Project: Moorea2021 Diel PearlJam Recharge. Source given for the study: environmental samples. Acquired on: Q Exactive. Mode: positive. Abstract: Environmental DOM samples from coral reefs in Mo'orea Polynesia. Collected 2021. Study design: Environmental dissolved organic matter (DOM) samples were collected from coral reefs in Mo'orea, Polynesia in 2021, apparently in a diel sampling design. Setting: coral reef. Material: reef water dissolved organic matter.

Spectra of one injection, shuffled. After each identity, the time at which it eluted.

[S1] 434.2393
mz 249.1335 intens 0.76 "C11H21O6+",
mz 217.1073 intens 0.71 "C10H17O5+",
mz 187.0967 intens 0.24 "C9H15O4+",
mz 173.0809 intens 0.15 "C8H13O4+",
mz 169.0862 intens 0.98 "C9H13O3+",
mz 161.0809 intens 0.20 "C7H13O4+",
mz 155.0705 intens 0.12 "C8H11O3+",
mz 151.0756 intens 1.00 "C9H11O2+",
mz 143.0705 intens 0.21 "C7H11O3+",
mz 133.0649 intens 0.17 "C9H9O+",
mz 125.0599 intens 0.36 "C7H9O2+",
mz 123.0805 intens 0.16 "C8H11O+",
mz 111.0443 intens 0.20 "C6H7O2+",
mz 105.0699 intens 0.09 "C8H9+"
Result: C20H36NO9+; most likely C20H32O9 as [M+NH4]+. No structure assigned. Estimated probability 0.97. Retention 7.8 min.

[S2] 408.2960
mz 345.2290 intens 0.05,
mz 249.1336 intens 0.05 "C11H21O6+",
mz 217.1071 intens 0.08 "C10H17O5+",
mz 187.0967 intens 1.00 "C9H15O4+",
mz 173.0811 intens 0.02,
mz 161.0811 intens 0.12 "C7H13O4+",
mz 155.0704 intens 0.23 "C8H11O3+",
mz 143.0704 intens 0.13 "C7H11O3+",
mz 129.0547 intens 0.08 "C6H9O3+",
mz 115.0754 intens 0.11 "C6H11O2+",
mz 111.0442 intens 0.20 "C6H7O2+",
mz 99.0805 intens 0.02,
mz 97.0650 intens 0.02,
mz 83.0493 intens 0.04 "C5H7O+"
Result: C20H42NO7+; most likely C20H38O7 as [M+NH4]+. No structure assigned. Estimated probability 0.95. Retention 8.7 min.

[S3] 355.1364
mz 355.1366 intens 1.00 "precursor",
mz 338.1685 intens 0.02,
mz 320.1569 intens 0.02,
mz 292.1620 intens 0.02,
mz 209.0787 intens 0.06 "C9H14NaO4+",
mz 195.0624 intens 0.04 "C8H12NaO4+",
mz 187.0968 intens 0.07 "C9H15O4+",
mz 183.0630 intens 0.17 "C7H12NaO4+",
mz 173.0807 intens 0.04 "C8H13O4+",
mz 169.0474 intens 0.08 "C6H10NaO4+",
mz 155.0712 intens 0.03 "C8H11O3+",
mz 121.1012 intens 0.01 "C9H13+",
mz 109.1011 intens 0.01 "C8H13+",
mz 107.0855 intens 0.02 "C8H11+"
Result: C15H24NaO8+; most likely C15H24O8 as [M+Na]+. No structure assigned. Likely class: Carboxylic acids and derivatives. Estimated probability 0.95. Retention 7.0 min.

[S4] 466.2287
mz 345.1555 intens 0.09 "C16H25O8+",
mz 303.1461 intens 0.06,
mz 277.1286 intens 0.13 "C12H21O7+",
mz 259.1178 intens 0.37 "C12H19O6+",
mz 241.1063 intens 0.09,
mz 217.1073 intens 0.16 "C10H17O5+",
mz 193.0496 intens 0.06 "C10H9O4+",
mz 191.0914 intens 0.15 "C8H15O5+",
mz 173.0812 intens 0.53 "C8H13O4+",
mz 155.0705 intens 0.86 "C8H11O3+",
mz 111.0439 intens 0.07 "C6H7O2+",
mz 105.0547 intens 0.09 "C4H9O3+",
mz 103.0755 intens 0.29 "C5H11O2+",
mz 87.0442 intens 1.00 "C4H7O2+"
Result: C20H36NO11+; most likely C20H32O11 as [M+NH4]+. No structure assigned. Likely class: Carboxylic acids and derivatives. Estimated probability 0.98. Retention 7.4 min.

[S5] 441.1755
mz 423.1655 intens 0.17 "C21H27O9+ (H2O lost)",
mz 409.1478 intens 0.24,
mz 281.1023 intens 0.55 "C14H17O6+",
mz 237.0762 intens 1.00 "C12H13O5+",
mz 193.0499 intens 0.46 "C10H9O4+",
mz 192.1385 intens 0.15,
mz 187.0969 intens 0.46 "C9H15O4+",
mz 155.0702 intens 0.38 "C8H11O3+",
mz 149.0233 intens 0.18 "C8H5O3+",
mz 123.0804 intens 0.09 "C8H11O+",
mz 115.0751 intens 0.12 "C6H11O2+",
mz 111.0443 intens 0.16 "C6H7O2+",
mz 99.0443 intens 0.11 "C5H7O2+",
mz 87.0440 intens 0.10 "C4H7O2+"
Result: C21H29O10+; most likely C21H28O10 as [M+H]+. No structure assigned. Estimated probability 0.85. Retention 8.1 min.

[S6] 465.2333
mz 261.1335 intens 0.15 "C12H21O6+",
mz 217.1072 intens 0.79 "C10H17O5+",
mz 193.0494 intens 0.16 "C10H9O4+",
mz 187.0966 intens 0.86 "C9H15O4+",
mz 173.0810 intens 0.48 "C8H13O4+",
mz 161.0810 intens 0.33 "C7H13O4+",
mz 155.0704 intens 1.00 "C8H11O3+",
mz 149.0234 intens 0.13 "C8H5O3+",
mz 143.0704 intens 0.28 "C7H11O3+",
mz 129.0547 intens 0.25 "C6H9O3+",
mz 115.0755 intens 0.25 "C6H11O2+",
mz 111.0441 intens 0.59 "C6H7O2+",
mz 99.0441 intens 0.17 "C5H7O2+",
mz 83.0493 intens 0.14 "C5H7O+"
Result: C21H37O11+; most likely C21H36O11 as [M+H]+. No structure assigned. Likely class: Carboxylic acids and derivatives. Estimated probability 0.90. Retention 7.3 min.

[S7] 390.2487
mz 373.2226 intens 0.15 "C19H33O7+ (NH3 lost)",
mz 328.2123 intens 0.22 "C17H30NO5+ (C2H6O2 lost)",
mz 284.1859 intens 1.00 "C15H26NO4+",
mz 217.1072 intens 0.19 "C10H17O5+",
mz 174.1490 intens 0.54 "C9H20NO2+",
mz 173.0810 intens 0.21 "C8H13O4+",
mz 156.1385 intens 0.95 "C9H18NO+",
mz 155.0704 intens 0.32 "C8H11O3+",
mz 139.1118 intens 0.72 "C9H15O+",
mz 128.0707 intens 0.40 "C6H10NO2+",
mz 121.1013 intens 0.21 "C9H13+",
mz 111.0441 intens 0.28 "C6H7O2+",
mz 100.0758 intens 0.13 "C5H10NO+",
mz 81.0701 intens 0.11 "C6H9+"
Result: Composition C19H36NO7+; not identified further. Likely class: Fatty Acyls. Estimated probability 0.99. Retention 7.0 min.

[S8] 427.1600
mz 409.1495 intens 0.42 "C20H25O9+ (H2O lost)",
mz 365.1234 intens 0.03,
mz 281.1021 intens 0.13 "C14H17O6+",
mz 255.0867 intens 0.03,
mz 237.0759 intens 1.00 "C12H13O5+",
mz 217.1069 intens 0.02,
mz 193.0496 intens 0.54 "C10H9O4+",
mz 173.0809 intens 0.29 "C8H13O4+",
mz 155.0703 intens 0.29 "C8H11O3+",
mz 149.0235 intens 0.16 "C8H5O3+",
mz 129.0546 intens 0.03,
mz 127.0755 intens 0.02,
mz 111.0441 intens 0.07 "C6H7O2+",
mz 83.0493 intens 0.04
Result: Composition C20H27O10+; not identified further. Estimated probability 0.96. Retention 6.8 min.

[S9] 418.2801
mz 401.2532 intens 0.21 "C21H37O7+ (NH3 lost)",
mz 356.2435 intens 0.21 "C19H34NO5+ (C2H6O2 lost)",
mz 312.2173 intens 1.00 "C17H30NO4+",
mz 217.1071 intens 0.23 "C10H17O5+",
mz 202.1803 intens 0.46 "C11H24NO2+",
mz 184.1697 intens 0.77 "C11H22NO+",
mz 173.0812 intens 0.28 "C8H13O4+",
mz 167.1432 intens 0.47 "C11H19O+",
mz 155.0705 intens 0.34 "C8H11O3+",
mz 149.1327 intens 0.51 "C11H17+",
mz 129.0547 intens 0.14 "C6H9O3+",
mz 128.0707 intens 0.51 "C6H10NO2+",
mz 111.0441 intens 0.37 "C6H7O2+",
mz 100.0758 intens 0.15 "C5H10NO+"
Result: Composition C21H40NO7+; not identified further. Estimated probability 0.98. Retention 8.2 min.

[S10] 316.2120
mz 284.1863 intens 0.61 "C15H26NO4+ (CH4O lost)",
mz 174.1493 intens 0.49 "C9H20NO2+",
mz 161.0812 intens 0.36 "C7H13O4+",
mz 156.1385 intens 0.93 "C9H18NO+",
mz 143.0706 intens 0.45 "C7H11O3+",
mz 139.1118 intens 0.79 "C9H15O+",
mz 129.0548 intens 0.53 "C6H9O3+",
mz 128.0706 intens 0.41,
mz 121.1015 intens 0.37 "C9H13+",
mz 115.0755 intens 0.55 "C6H11O2+",
mz 111.0442 intens 1.00 "C6H7O2+",
mz 97.0650 intens 0.24 "C6H9O+",
mz 83.0493 intens 0.22 "C5H7O+",
mz 81.0702 intens 0.25 "C6H9+"
Result: Composition C16H30NO5+; not identified further. Estimated probability 0.99. Retention 8.2 min.

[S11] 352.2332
mz 335.1869 intens 0.08,
mz 335.1491 intens 0.09,
mz 317.1754 intens 0.10,
mz 317.1385 intens 0.06,
mz 207.1593 intens 0.05 "C10H23O4+",
mz 201.1121 intens 0.34,
mz 189.1486 intens 0.05 "C10H21O3+",
mz 187.0967 intens 1.00 "C9H15O4+",
mz 131.1068 intens 0.34 "C7H15O2+",
mz 129.0547 intens 0.12 "C6H9O3+",
mz 111.0441 intens 0.25 "C6H7O2+",
mz 101.0599 intens 0.12 "C5H9O2+",
mz 85.0649 intens 0.05 "C5H9O+",
mz 83.0494 intens 0.06 "C5H7O+"
Result: C16H34NO7+; most likely C16H30O7 as [M+NH4]+. No structure assigned. Estimated probability 0.99. Retention 7.2 min.

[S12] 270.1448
mz 253.1423 intens 0.02,
mz 253.1186 intens 0.41 "C12H17N2O4+ (NH3 lost)",
mz 235.1333 intens 0.02,
mz 225.0872 intens 0.06 "C10H13N2O4+ (C2H7N lost)",
mz 221.0923 intens 0.54 "C11H13N2O3+ (CH7NO lost)",
mz 207.0765 intens 1.00 "C10H11N2O3+ (C2H9NO lost)",
mz 203.0816 intens 0.01,
mz 193.0609 intens 0.43 "C9H9N2O3+ (C3H11NO lost)",
mz 179.0820 intens 0.02,
mz 175.0503 intens 0.70 "C9H7N2O2+ (C3H13NO2 lost)",
mz 150.0552 intens 0.01,
mz 149.0712 intens 0.02,
mz 147.0554 intens 0.09 "C8H7N2O+",
mz 99.0439 intens 0.01
Result: C12H20N3O4+; most likely C12H16N2O4 as [M+NH4]+. No structure assigned. Likely class: Benzene and substituted derivatives. Estimated probability 0.99. Retention 7.0 min.
Possible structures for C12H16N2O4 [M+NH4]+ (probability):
- methyl N-[3-(ethoxycarbonylamino)-4-methylphenyl]carbamate, CCOC(=O)Nc1cc(NC(=O)OC)ccc1C (0.12)
- not listed (0.88)

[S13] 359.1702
mz 359.1734 intens 0.34 "precursor",
mz 187.0968 intens 0.56 "C9H15O4+",
mz 155.0704 intens 1.00 "C8H11O3+",
mz 143.0703 intens 0.02,
mz 137.0595 intens 0.02,
mz 129.0547 intens 0.07 "C6H9O3+",
mz 127.0756 intens 0.05 "C7H11O2+",
mz 126.0915 intens 0.03,
mz 115.0756 intens 0.06 "C6H11O2+",
mz 113.0597 intens 0.03,
mz 111.0442 intens 0.18 "C6H7O2+",
mz 97.0648 intens 0.03,
mz 83.0857 intens 0.04,
mz 83.0494 intens 0.10 "C5H7O+"
Result: Ion formula probably C17H27O8+. Estimated probability 0.86. Retention 7.1 min.

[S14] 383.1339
mz 365.1232 intens 0.12 "C18H21O8+ (H2O lost)",
mz 348.1880 intens 0.02,
mz 276.1526 intens 0.03,
mz 237.0761 intens 0.43 "C12H13O5+",
mz 218.1106 intens 0.02,
mz 217.1057 intens 0.03,
mz 193.0497 intens 1.00 "C10H9O4+",
mz 173.0815 intens 0.09 "C8H13O4+",
mz 155.0704 intens 0.10 "C8H11O3+",
mz 149.0235 intens 0.20 "C8H5O3+",
mz 131.1069 intens 0.04,
mz 111.0442 intens 0.04 "C6H7O2+",
mz 99.0440 intens 0.02,
mz 83.0492 intens 0.02
Result: C18H23O9+; most likely C18H22O9 as [M+H]+. No structure assigned. Estimated probability 0.86. Retention 6.8 min.

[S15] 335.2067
mz 273.1699 intens 0.03,
mz 261.1333 intens 0.06 "C12H21O6+ (C4H10O lost)",
mz 217.1073 intens 0.64 "C10H17O5+",
mz 211.1327 intens 0.04,
mz 199.0966 intens 0.07,
mz 173.0811 intens 0.52 "C8H13O4+",
mz 155.0704 intens 1.00 "C8H11O3+",
mz 129.0547 intens 0.08 "C6H9O3+",
mz 127.0754 intens 0.03,
mz 111.0442 intens 0.33 "C6H7O2+",
mz 101.0962 intens 0.05 "C6H13O+",
mz 101.0598 intens 0.04 "C5H9O2+",
mz 83.0857 intens 0.04,
mz 83.0494 intens 0.07 "C5H7O+"
Result: C16H31O7+; most likely C16H30O7 as [M+H]+. No structure assigned. Likely class: Fatty Acyls. Estimated probability 1.00. Retention 7.9 min.

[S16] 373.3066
mz 373.3063 intens 0.25 "precursor",
mz 356.2797 intens 0.09 "C20H38NO4+ (NH3 lost)",
mz 355.2961 intens 0.22 "C20H39N2O3+ (H2O lost)",
mz 341.2805 intens 0.13 "C19H37N2O3+ (CH4O lost)",
mz 338.2696 intens 0.04 "C20H36NO3+ (H2O + NH3 lost)",
mz 337.2857 intens 0.04 "C20H37N2O2+ (2 H2O lost)",
mz 323.2695 intens 0.09 "C19H35N2O2+ (CH6O2 lost)",
mz 305.2589 intens 0.03,
mz 172.0973 intens 0.05 "C8H14NO3+",
mz 130.0864 intens 0.18 "C6H12NO2+",
mz 129.1024 intens 0.03,
mz 117.0546 intens 0.04,
mz 115.0867 intens 1.00 "C5H11N2O+",
mz 97.0761 intens 0.05 "C5H9N2+"
Result: C20H41N2O4+; most likely C20H40N2O4 as [M+H]+. No structure assigned. Likely class: Carboxylic acids and derivatives. Estimated probability 1.00. Retention 8.7 min.
Possible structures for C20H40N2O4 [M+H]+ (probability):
- CCCCCCCCCCCCC(O)CC(=O)NC(CCCN)C(=O)O (in silico) (0.06)
- not listed (0.94)

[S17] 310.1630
mz 310.1635 intens 1.00 "precursor",
mz 293.1746 intens 0.05,
mz 293.1385 intens 0.20,
mz 292.1955 intens 0.06,
mz 292.1573 intens 0.08,
mz 275.1271 intens 0.08,
mz 247.1335 intens 0.08,
mz 229.1222 intens 0.06,
mz 215.1061 intens 0.04 "C14H15O2+ (H10NNaO3 lost)",
mz 187.0966 intens 0.21 "C9H15O4+",
mz 121.1011 intens 0.05 "C9H13+",
mz 119.0854 intens 0.05 "C9H11+",
mz 117.0548 intens 0.12 "C5H9O3+",
mz 101.0600 intens 0.09 "C5H9O2+"
Result: Composition C14H25NNaO5+; not identified further. Another ion of the same compound would help confirm this. Estimated probability 0.98. Retention 6.7 min.

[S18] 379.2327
mz 261.1335 intens 0.27 "C12H21O6+",
mz 217.1072 intens 0.90 "C10H17O5+",
mz 199.0968 intens 0.08 "C10H15O4+",
mz 173.0810 intens 0.68 "C8H13O4+",
mz 163.1331 intens 0.49 "C8H19O3+",
mz 155.0703 intens 1.00 "C8H11O3+",
mz 145.1224 intens 0.17 "C8H17O2+",
mz 129.0547 intens 0.12 "C6H9O3+",
mz 111.0442 intens 0.38 "C6H7O2+",
mz 107.0704 intens 0.25 "C4H11O3+",
mz 101.0963 intens 0.07 "C6H13O+",
mz 101.0598 intens 0.06 "C5H9O2+",
mz 89.0599 intens 0.54 "C4H9O2+",
mz 83.0493 intens 0.09 "C5H7O+"
Result: C18H35O8+; most likely C18H34O8 as [M+H]+. No structure assigned. Estimated probability 1.00. Retention 7.9 min.
Possible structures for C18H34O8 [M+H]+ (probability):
- CCCCOCCOCCOC(=O)CCCCC(=O)OCCOCCO (in silico) (0.17)
- CCCCOCCOCCOCCOCCOC(=O)CCCCC(=O)O (0.04)
- not listed (0.79)

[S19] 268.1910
mz 251.1644 intens 1.00 "C15H23O3+ (NH3 lost)",
mz 250.1892 intens 0.05,
mz 233.1541 intens 0.29 "C15H21O2+ (H2O + NH3 lost)",
mz 223.1692 intens 0.07,
mz 215.1437 intens 0.05 "C15H19O+ (2 H2O + NH3 lost)",
mz 205.1590 intens 0.88 "C14H21O+ (CH5NO2 lost)",
mz 191.1432 intens 0.07 "C13H19O+ (C2H7NO2 lost)",
mz 187.1486 intens 0.06 "C14H19+ (CH7NO3 lost)",
mz 173.1328 intens 0.05 "C13H17+ (C2H9NO3 lost)",
mz 163.1491 intens 0.03 "C12H19+",
mz 149.0965 intens 0.10 "C10H13O+",
mz 121.1017 intens 0.03,
mz 109.1019 intens 0.04 "C8H13+",
mz 95.0856 intens 0.16 "C7H11+"
Result: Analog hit: Ambrosic acid | C=C(C(=O)O)C1CC2(C)C(=O)CCC23OC1CC3C | [M+NH4]+ | delta -13.9793 | +H2 -O. Formula C15H22O3, [M+NH4]+. The link is tentative. Retention 8.7 min.

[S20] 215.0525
mz 215.0527 intens 0.82 "precursor",
mz 200.0290 intens 0.02,
mz 198.0499 intens 1.00 "C13H10S+•",
mz 197.0962 intens 0.02,
mz 197.0422 intens 0.03,
mz 187.0157 intens 0.04,
mz 175.0156 intens 0.03,
mz 169.1013 intens 0.02,
mz 162.1359 intens 0.02,
mz 155.0857 intens 0.23 "C12H11+ (COS lost)",
mz 109.1013 intens 0.02,
mz 96.0887 intens 0.02,
mz 95.0856 intens 0.04,
mz 81.0700 intens 0.03
Result: Ion formula probably C13H11OS+. Estimated probability 0.75. Retention 7.3 min.
Possible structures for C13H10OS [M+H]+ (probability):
- 9H-thioxanthene 10-oxide, O=S1c2ccccc2Cc2ccccc21 (0.22)
- 1-methyldibenzothiophene 5-oxide, Cc1cccc2c1-c1ccccc1S2=O (0.04)
- not listed (0.74)

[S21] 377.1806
mz 359.1710 intens 0.06 "C17H27O8+ (H2O lost)",
mz 249.1333 intens 0.04 "C11H21O6+",
mz 217.1072 intens 0.55 "C10H17O5+",
mz 199.0965 intens 0.03,
mz 187.0966 intens 1.00 "C9H15O4+",
mz 173.0810 intens 0.35 "C8H13O4+",
mz 161.0810 intens 0.11 "C7H13O4+",
mz 155.0703 intens 0.66 "C8H11O3+",
mz 143.0704 intens 0.12 "C7H11O3+",
mz 129.0547 intens 0.11 "C6H9O3+",
mz 115.0755 intens 0.11 "C6H11O2+",
mz 111.0441 intens 0.29 "C6H7O2+",
mz 101.0598 intens 0.04,
mz 83.0493 intens 0.08 "C5H7O+"
Result: Composition C17H29O9+; not identified further. Likely class: Carboxylic acids and derivatives. Estimated probability 0.99. Retention 7.1 min.

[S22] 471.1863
mz 453.1757 intens 0.44 "C22H29O10+ (H2O lost)",
mz 409.1493 intens 0.12 "C20H25O9+ (C2H6O2 lost)",
mz 343.1385 intens 0.03,
mz 281.1022 intens 1.00 "C14H17O6+",
mz 255.0865 intens 0.22 "C12H15O6+",
mz 237.0757 intens 0.21 "C12H13O5+",
mz 217.1071 intens 0.16 "C10H17O5+",
mz 193.0497 intens 0.83 "C10H9O4+",
mz 173.0811 intens 0.33 "C8H13O4+",
mz 155.0704 intens 0.56 "C8H11O3+",
mz 149.0235 intens 0.27 "C8H5O3+",
mz 129.0545 intens 0.05 "C6H9O3+",
mz 111.0441 intens 0.12 "C6H7O2+",
mz 83.0494 intens 0.06 "C5H7O+"
Result: Ion formula probably C22H31O11+. Estimated probability 0.55. Retention 6.9 min.

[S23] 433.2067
mz 433.2090 intens 0.28 "precursor",
mz 389.1815 intens 0.09 "C18H29O9+ (C2H4O lost)",
mz 345.1552 intens 0.02,
mz 261.1320 intens 0.02,
mz 217.1072 intens 0.13 "C10H17O5+",
mz 199.0958 intens 0.02,
mz 173.0811 intens 0.20 "C8H13O4+",
mz 155.0704 intens 1.00 "C8H11O3+",
mz 129.0546 intens 0.04 "C6H9O3+",
mz 127.0755 intens 0.05 "C7H11O2+",
mz 113.0595 intens 0.02,
mz 111.0442 intens 0.13 "C6H7O2+",
mz 101.0598 intens 0.01,
mz 83.0494 intens 0.08 "C5H7O+"
Result: Composition C20H33O10+; not identified further. Likely class: Carboxylic acids and derivatives. Estimated probability 0.94. Retention 7.6 min.

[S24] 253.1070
mz 235.1695 intens 0.03,
mz 217.1591 intens 0.02,
mz 209.1534 intens 0.02,
mz 207.1383 intens 0.04,
mz 197.0813 intens 0.02,
mz 159.1171 intens 0.03,
mz 149.0599 intens 1.00 "C9H9O2+",
mz 119.0857 intens 0.02,
mz 113.0598 intens 0.03,
mz 107.0857 intens 0.03,
mz 105.0336 intens 0.25 "C7H5O+",
mz 95.0493 intens 0.02,
mz 87.0442 intens 0.33 "C4H7O2+",
mz 85.0650 intens 0.07 "C5H9O+"
Result: C13H17O5+; most likely C13H16O5 as [M+H]+. No structure assigned. Likely class: Benzene and substituted derivatives. Estimated probability 0.99. Retention 8.0 min.
Possible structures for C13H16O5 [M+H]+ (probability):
- 2-(2-acetyloxyethoxy)ethyl benzoate, CC(=O)OCCOCCOC(=O)c1ccccc1 (in silico) (0.17)
- 2-hydroxyethyl 2-(2-phenyl-1,3-dioxolan-2-yl)acetate, O=C(CC1(c2ccccc2)OCCO1)OCCO (0.05)
- not listed (0.78)

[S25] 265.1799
mz 265.1799 intens 0.18 "precursor",
mz 247.1694 intens 1.00 "C16H23O2+ (H2O lost)",
mz 229.1588 intens 0.13 "C16H21O+ (2 H2O lost)",
mz 219.1746 intens 0.57 "C15H23O+ (CH2O2 lost)",
mz 205.1588 intens 0.33 "C14H21O+ (C2H4O2 lost)",
mz 205.1229 intens 0.07 "C13H17O2+ (C3H8O lost)",
mz 187.1483 intens 0.06,
mz 177.1276 intens 0.10 "C12H17O+ (C4H8O2 lost)",
mz 159.1170 intens 0.38 "C12H15+",
mz 149.0963 intens 0.07 "C10H13O+",
mz 139.1118 intens 0.30 "C9H15O+",
mz 137.0962 intens 0.22 "C9H13O+",
mz 121.1012 intens 0.08 "C9H13+",
mz 109.0649 intens 0.27 "C7H9O+"
Result: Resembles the [M+H-H2O]+ spectrum of 5-(6-Methyl-6-hydroxyheptyl)furan-2(5H)-one (CC(C)(O)CCCCCC1C=CC(=O)O1, m/z 195.1380); the precursor differs by +C4H6O. That gives C16H25O3+. The link is tentative. Retention 7.3 min.

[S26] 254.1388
mz 237.1490 intens 0.03,
mz 236.1732 intens 0.02,
mz 219.1384 intens 0.03,
mz 218.1621 intens 0.03,
mz 200.1513 intens 0.03,
mz 163.0755 intens 0.29 "C10H11O2+ (C3H9NO2 lost)",
mz 160.1204 intens 0.03,
mz 149.0235 intens 0.17,
mz 115.0755 intens 1.00 "C6H11O2+",
mz 105.0336 intens 0.19 "C7H5O+",
mz 97.0649 intens 0.29 "C6H9O+",
mz 89.0598 intens 0.05 "C4H9O2+",
mz 87.0806 intens 0.03,
mz 85.0649 intens 0.03
Result: C13H20NO4+; most likely C13H16O4 as [M+NH4]+. No structure assigned. Likely class: Benzene and substituted derivatives. Estimated probability 0.97. Retention 8.2 min.

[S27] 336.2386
mz 301.2019 intens 0.47 "C16H29O5+ (H2O + NH3 lost)",
mz 243.1594 intens 1.00 "C13H23O4+ (C3H11NO2 lost)",
mz 229.1437 intens 0.35,
mz 225.1488 intens 0.11 "C13H21O3+",
mz 217.1436 intens 0.04,
mz 189.1122 intens 0.04 "C9H17O4+",
mz 155.1432 intens 0.17 "C10H19O+",
mz 153.1275 intens 0.05 "C10H17O+",
mz 135.1169 intens 0.09 "C10H15+",
mz 131.1068 intens 0.07 "C7H15O2+",
mz 129.0547 intens 0.03,
mz 125.0963 intens 0.06 "C8H13O+",
mz 103.0755 intens 0.04 "C5H11O2+",
mz 101.0600 intens 0.04
Result: C16H34NO6+; most likely C16H30O6 as [M+NH4]+. No structure assigned. Estimated probability 0.90. Retention 8.7 min.
